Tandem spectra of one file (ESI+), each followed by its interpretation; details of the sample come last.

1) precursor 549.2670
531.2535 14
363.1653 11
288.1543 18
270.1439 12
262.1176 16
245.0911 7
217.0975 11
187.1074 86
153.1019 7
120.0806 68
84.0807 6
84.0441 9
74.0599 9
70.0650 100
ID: Peaks explained: 531.2535 C25H35N6O7+, 288.1543 C12H22N3O5+, 262.1176 C13H16N3O3+, 187.1074 C8H15N2O3+, 120.0806 C8H10N+, 70.0650 C4H8N+. Likely formula C25H36N6O8 ([M+H]+, ion C25H37N6O8+). Class: Polypeptides. RT = 3.5 min.
Candidates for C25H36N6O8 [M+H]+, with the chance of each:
CC(NC(=O)C1CCCN1C(=O)C(NC(=O)C(CC(N)=O)NC(=O)C(N)Cc1ccccc1)C(C)O)C(=O)O (in silico) 15%
something else 85%

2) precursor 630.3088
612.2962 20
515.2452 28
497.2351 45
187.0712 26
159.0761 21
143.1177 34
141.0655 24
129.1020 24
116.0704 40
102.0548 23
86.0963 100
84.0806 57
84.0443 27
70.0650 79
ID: Main product ions: 86.0963 C5H12N+, 84.0806 C5H10N+, 70.0650 C4H8N+. Likely formula C26H43N7O11 ([M+H]+, ion C26H44N7O11+). RT = 3.5 min

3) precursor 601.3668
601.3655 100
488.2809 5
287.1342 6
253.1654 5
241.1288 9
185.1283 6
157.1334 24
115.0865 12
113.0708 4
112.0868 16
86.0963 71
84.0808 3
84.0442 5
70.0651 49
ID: Main product ions: 157.1334 C8H17N2O+, 112.0868 C5H10N3+, 86.0963 C5H12N+, 70.0651 C4H8N+. Likely formula C26H48N8O8 ([M+H]+, ion C26H49N8O8+). RT = 3.5 min

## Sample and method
Sample origin: Homo sapiens
MS platform: Q Exactive
Run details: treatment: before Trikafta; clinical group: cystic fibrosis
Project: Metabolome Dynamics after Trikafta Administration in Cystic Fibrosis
Keywords: Cystic fibrosis, TRIKAFTA
MassIVE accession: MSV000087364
